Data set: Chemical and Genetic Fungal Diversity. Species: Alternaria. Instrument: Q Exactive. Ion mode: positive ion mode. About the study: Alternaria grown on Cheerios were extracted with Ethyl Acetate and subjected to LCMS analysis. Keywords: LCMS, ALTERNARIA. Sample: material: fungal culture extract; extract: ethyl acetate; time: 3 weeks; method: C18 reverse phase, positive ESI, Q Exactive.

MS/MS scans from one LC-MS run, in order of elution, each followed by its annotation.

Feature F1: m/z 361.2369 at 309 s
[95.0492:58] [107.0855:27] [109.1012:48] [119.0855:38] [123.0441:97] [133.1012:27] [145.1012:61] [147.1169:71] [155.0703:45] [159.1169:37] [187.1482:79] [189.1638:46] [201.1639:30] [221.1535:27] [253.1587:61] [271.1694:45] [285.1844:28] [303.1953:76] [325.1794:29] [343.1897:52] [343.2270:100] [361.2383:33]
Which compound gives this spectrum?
Ion formula C22H33O4+; adduct and structure open. (p = 1.00).
Fragment ions: m/z 95.0492 C6H7O+; m/z 107.0855 C8H11+; m/z 109.1012 C8H13+; m/z 119.0855 C9H11+; m/z 123.0441 C7H7O2+; m/z 133.1012 C10H13+; m/z 145.1012 C11H13+; m/z 147.1169 C11H15+; m/z 155.0703 C8H11O3+; m/z 159.1169 C12H15+; m/z 187.1482 C14H19+; m/z 189.1638 C14H21+; m/z 201.1639 C15H21+; m/z 221.1535 C14H21O2+; m/z 271.1694 C18H23O2+ (loss of C4H10O2); m/z 285.1844 C19H25O2+ (loss of C3H8O2); m/z 303.1953 C19H27O3+ (loss of C3H6O); m/z 343.2270 C22H31O3+ (loss of H2O); m/z 361.2383 C22H33O4+ precursor

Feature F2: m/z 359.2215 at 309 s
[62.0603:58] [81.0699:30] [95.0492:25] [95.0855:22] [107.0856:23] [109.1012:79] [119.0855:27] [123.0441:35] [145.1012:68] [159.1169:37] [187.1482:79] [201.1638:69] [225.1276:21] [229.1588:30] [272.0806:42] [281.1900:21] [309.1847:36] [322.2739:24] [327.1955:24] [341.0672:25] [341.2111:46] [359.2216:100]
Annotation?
Ion formula C22H31O4+; adduct and structure open. Class: Prenol lipids. (p = 1.00).
Fragment ions: m/z 81.0699 C6H9+; m/z 95.0492 C6H7O+; m/z 95.0855 C7H11+; m/z 107.0856 C8H11+; m/z 109.1012 C8H13+; m/z 119.0855 C9H11+; m/z 123.0441 C7H7O2+; m/z 145.1012 C11H13+; m/z 159.1169 C12H15+; m/z 187.1482 C14H19+; m/z 201.1638 C15H21+; m/z 225.1276 C16H17O+; m/z 229.1588 C16H21O+; m/z 281.1900 C20H25O+ (loss of C2H6O3); m/z 309.1847 C21H25O2+ (loss of CH6O2); m/z 327.1955 C21H27O3+ (loss of CH4O); m/z 341.2111 C22H29O3+ (loss of H2O); m/z 359.2216 C22H31O4+ precursor

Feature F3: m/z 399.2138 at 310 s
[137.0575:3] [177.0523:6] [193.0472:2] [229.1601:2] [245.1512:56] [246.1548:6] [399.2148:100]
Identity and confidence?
Likely formula C22H32O5 ([M+Na]+, ion C22H32NaO5+). Class: Prenol lipids. (p = 0.96).
Fragment ions: m/z 137.0575 C6H10NaO2+; m/z 177.0523 C8H10NaO3+; m/z 245.1512 C14H22NaO2+; m/z 399.2148 C22H32NaO5+ precursor

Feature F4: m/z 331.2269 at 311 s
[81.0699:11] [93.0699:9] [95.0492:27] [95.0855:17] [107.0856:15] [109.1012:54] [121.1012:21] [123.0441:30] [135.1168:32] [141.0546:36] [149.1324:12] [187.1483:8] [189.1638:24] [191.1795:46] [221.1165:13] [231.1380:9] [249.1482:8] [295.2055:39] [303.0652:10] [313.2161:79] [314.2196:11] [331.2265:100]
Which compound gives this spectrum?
Ion formula C21H31O3+; adduct and structure open. Class: Prenol lipids. (p = 1.00).
Fragment ions: m/z 81.0699 C6H9+; m/z 93.0699 C7H9+; m/z 95.0492 C6H7O+; m/z 95.0855 C7H11+; m/z 107.0856 C8H11+; m/z 109.1012 C8H13+; m/z 123.0441 C7H7O2+; m/z 135.1168 C10H15+; m/z 141.0546 C7H9O3+; m/z 149.1324 C11H17+; m/z 187.1483 C14H19+; m/z 189.1638 C14H21+; m/z 191.1795 C14H23+; m/z 221.1165 C13H17O3+; m/z 231.1380 C15H19O2+; m/z 249.1482 C15H21O3+ (loss of C6H10); m/z 295.2055 C21H27O+ (loss of 2 H2O); m/z 313.2161 C21H29O2+ (loss of H2O); m/z 331.2265 C21H31O3+ precursor

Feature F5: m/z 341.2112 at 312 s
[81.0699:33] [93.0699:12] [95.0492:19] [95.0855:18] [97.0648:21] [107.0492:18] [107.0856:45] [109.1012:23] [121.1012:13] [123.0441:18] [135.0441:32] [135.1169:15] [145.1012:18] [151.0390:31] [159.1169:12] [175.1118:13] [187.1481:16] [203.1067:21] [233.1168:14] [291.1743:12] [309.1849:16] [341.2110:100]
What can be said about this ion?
Ion formula C22H29O3+; adduct and structure open. (p = 1.00).
Fragment ions: m/z 81.0699 C6H9+; m/z 93.0699 C7H9+; m/z 95.0492 C6H7O+; m/z 95.0855 C7H11+; m/z 97.0648 C6H9O+; m/z 107.0492 C7H7O+; m/z 107.0856 C8H11+; m/z 109.1012 C8H13+; m/z 123.0441 C7H7O2+; m/z 135.0441 C8H7O2+; m/z 135.1169 C10H15+; m/z 145.1012 C11H13+; m/z 151.0390 C8H7O3+; m/z 159.1169 C12H15+; m/z 175.1118 C12H15O+; m/z 187.1481 C14H19+; m/z 203.1067 C13H15O2+; m/z 233.1168 C14H17O3+; m/z 291.1743 C21H23O+ (loss of CH6O2); m/z 309.1849 C21H25O2+ (loss of CH4O); m/z 341.2110 C22H29O3+ precursor

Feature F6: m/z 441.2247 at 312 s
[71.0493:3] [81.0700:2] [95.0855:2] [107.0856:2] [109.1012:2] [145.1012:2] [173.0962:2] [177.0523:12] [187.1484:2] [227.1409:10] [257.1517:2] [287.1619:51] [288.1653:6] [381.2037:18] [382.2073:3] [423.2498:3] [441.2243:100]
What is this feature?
Likely formula C24H34O6 ([M+Na]+, ion C24H34NaO6+). (p = 0.99).
Fragment ions: m/z 71.0493 C4H7O+; m/z 81.0700 C6H9+; m/z 177.0523 C8H10NaO3+; m/z 227.1409 C14H20NaO+; m/z 257.1517 C15H22NaO2+; m/z 287.1619 C16H24NaO3+; m/z 381.2037 C22H30NaO4+ (loss of C2H4O2); m/z 441.2243 C24H34NaO6+ precursor

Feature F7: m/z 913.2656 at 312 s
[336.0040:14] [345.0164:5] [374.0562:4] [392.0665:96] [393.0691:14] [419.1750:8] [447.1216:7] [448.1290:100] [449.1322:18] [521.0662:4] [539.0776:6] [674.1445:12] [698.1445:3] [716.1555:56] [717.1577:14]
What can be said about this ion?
Unassigned.

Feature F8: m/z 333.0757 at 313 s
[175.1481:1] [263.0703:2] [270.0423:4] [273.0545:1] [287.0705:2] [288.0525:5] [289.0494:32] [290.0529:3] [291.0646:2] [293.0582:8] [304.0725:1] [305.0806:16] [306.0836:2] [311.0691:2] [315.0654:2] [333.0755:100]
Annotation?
Ion formula C20H13O5+; adduct and structure open. (p = 0.99).
Ranked candidates for C20H12O5 [M+H]+: O=C1CCC(O)=c2c1c(O)cc1c3ccc(O)c4c3-c(ccc4=O)c21 (22%); 1,4,9-trihydroxy-1,2-dihydroperylene-3,10-dione, O=c1ccc2c3c(c4ccc(O)c5c(=O)ccc2c45)C(O)CC(O)=c13 (20%); Halenaquinone, CC12CCC(=O)c3coc(c31)C(=O)c1cc3c(cc12)C(=O)C=CC3=O (7%); none of these (51%)
Fragment ions: m/z 263.0703 C17H11O3+ (loss of C3H2O2); m/z 287.0705 C19H11O3+ (loss of CH2O2); m/z 291.0646 C18H11O4+ (loss of C2H2O); m/z 305.0806 C19H13O4+ (loss of CO); m/z 315.0654 C20H11O4+ (loss of H2O); m/z 333.0755 C20H13O5+ precursor
